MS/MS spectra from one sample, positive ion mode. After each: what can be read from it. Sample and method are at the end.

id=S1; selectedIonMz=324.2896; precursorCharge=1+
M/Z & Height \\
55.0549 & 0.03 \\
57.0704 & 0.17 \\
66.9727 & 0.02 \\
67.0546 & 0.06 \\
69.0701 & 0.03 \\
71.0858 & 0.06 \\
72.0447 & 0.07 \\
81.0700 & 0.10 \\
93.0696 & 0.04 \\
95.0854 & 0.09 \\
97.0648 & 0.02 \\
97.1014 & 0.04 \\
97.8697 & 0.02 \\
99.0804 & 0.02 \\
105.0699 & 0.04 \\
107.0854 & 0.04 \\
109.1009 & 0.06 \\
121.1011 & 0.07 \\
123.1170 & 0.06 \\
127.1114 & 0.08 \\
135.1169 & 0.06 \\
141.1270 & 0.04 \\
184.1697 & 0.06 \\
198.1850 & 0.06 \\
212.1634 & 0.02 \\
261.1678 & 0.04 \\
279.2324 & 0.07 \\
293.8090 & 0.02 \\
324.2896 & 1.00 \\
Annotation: Composition C20H38NO2+; not identified further. Estimated probability 0.99. Observed at 6.9 min.
Peaks: m/z 55.0549 C4H7+; m/z 57.0704 C4H9+; m/z 67.0546 C5H7+; m/z 69.0701 C5H9+; m/z 71.0858 C5H11+; m/z 72.0447 C3H6NO+; m/z 81.0700 C6H9+; m/z 93.0696 C7H9+; m/z 95.0854 C7H11+; m/z 97.0648 C6H9O+; m/z 97.1014 C7H13+; m/z 99.0804 C6H11O+; m/z 105.0699 C8H9+; m/z 107.0854 C8H11+; m/z 109.1009 C8H13+; m/z 121.1011 C9H13+; m/z 123.1170 C9H15+; m/z 127.1114 C8H15O+; m/z 135.1169 C10H15+; m/z 141.1270 C9H17O+; m/z 184.1697 C11H22NO+; m/z 198.1850 C12H24NO+; m/z 212.1634 C12H22NO2+; m/z 279.2324 C18H31O2+ (loss of C2H7N); m/z 324.2896 precursor

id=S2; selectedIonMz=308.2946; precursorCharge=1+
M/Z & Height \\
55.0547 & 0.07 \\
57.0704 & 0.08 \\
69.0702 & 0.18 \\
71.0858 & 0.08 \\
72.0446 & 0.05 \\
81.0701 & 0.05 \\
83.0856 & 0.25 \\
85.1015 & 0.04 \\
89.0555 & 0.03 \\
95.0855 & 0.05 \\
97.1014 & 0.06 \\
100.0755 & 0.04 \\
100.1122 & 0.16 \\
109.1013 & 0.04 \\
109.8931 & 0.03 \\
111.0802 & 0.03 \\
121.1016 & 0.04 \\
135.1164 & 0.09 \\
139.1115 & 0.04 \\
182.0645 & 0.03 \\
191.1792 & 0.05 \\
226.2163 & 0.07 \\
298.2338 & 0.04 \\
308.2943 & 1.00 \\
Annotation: Composition C20H38NO+; not identified further. Estimated probability 1.00. Observed at 7.8 min.
Peaks: m/z 55.0547 C4H7+; m/z 57.0704 C4H9+; m/z 69.0702 C5H9+; m/z 71.0858 C5H11+; m/z 72.0446 C3H6NO+; m/z 81.0701 C6H9+; m/z 83.0856 C6H11+; m/z 85.1015 C6H13+; m/z 95.0855 C7H11+; m/z 97.1014 C7H13+; m/z 100.0755 C5H10NO+; m/z 100.1122 C6H14N+; m/z 109.1013 C8H13+; m/z 111.0802 C7H11O+; m/z 121.1016 C9H13+; m/z 135.1164 C10H15+; m/z 139.1115 C9H15O+; m/z 191.1792 C14H23+; m/z 226.2163 C14H28NO+ (loss of C6H10); m/z 308.2943 precursor

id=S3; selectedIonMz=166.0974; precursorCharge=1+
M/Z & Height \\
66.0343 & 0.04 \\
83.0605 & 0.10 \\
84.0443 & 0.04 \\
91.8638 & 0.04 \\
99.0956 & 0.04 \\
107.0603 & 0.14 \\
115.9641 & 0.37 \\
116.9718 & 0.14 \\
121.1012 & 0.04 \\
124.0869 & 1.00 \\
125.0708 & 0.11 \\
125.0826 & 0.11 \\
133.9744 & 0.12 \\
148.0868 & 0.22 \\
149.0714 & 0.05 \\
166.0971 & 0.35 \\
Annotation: Likely formula C8H11N3O ([M+H]+, ion C8H12N3O+). Estimated probability 0.94. Observed at 8.9 min.
Peaks: m/z 83.0605 C4H7N2+ (loss of C4H5NO); m/z 107.0603 C6H7N2+ (loss of C2H5NO); m/z 124.0869 C6H10N3+ (loss of C2H2O); m/z 125.0708 C6H9N2O+ (loss of C2H3N); m/z 148.0868 C8H10N3+ (loss of H2O); m/z 149.0714 C8H9N2O+ (loss of NH3); m/z 166.0971 precursor

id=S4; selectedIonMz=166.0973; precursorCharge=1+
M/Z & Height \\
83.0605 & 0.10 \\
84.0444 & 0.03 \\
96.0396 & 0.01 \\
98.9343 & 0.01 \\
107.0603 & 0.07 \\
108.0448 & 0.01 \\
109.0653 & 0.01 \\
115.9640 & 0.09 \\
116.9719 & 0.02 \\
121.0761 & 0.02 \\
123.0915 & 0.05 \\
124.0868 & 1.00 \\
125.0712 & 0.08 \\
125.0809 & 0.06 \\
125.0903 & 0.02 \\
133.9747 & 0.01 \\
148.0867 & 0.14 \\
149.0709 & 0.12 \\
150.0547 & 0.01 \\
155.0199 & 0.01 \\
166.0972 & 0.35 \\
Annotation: Composition C8H12N3O+; not identified further. Estimated probability 1.00. Observed at 11.8 min.
Peaks: m/z 83.0605 C4H7N2+ (loss of C4H5NO); m/z 107.0603 C6H7N2+ (loss of C2H5NO); m/z 123.0915 C7H11N2+ (loss of HNCO); m/z 124.0868 C6H10N3+ (loss of C2H2O); m/z 125.0712 C6H9N2O+ (loss of C2H3N); m/z 148.0867 C8H10N3+ (loss of H2O); m/z 149.0709 C8H9N2O+ (loss of NH3); m/z 166.0972 precursor

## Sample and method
Organism or sample type: Marinobacter
Instrument: Q Exactive
Preparation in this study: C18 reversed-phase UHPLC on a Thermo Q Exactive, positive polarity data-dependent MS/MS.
Title: Bacterial inhibitory zone exp 20190118
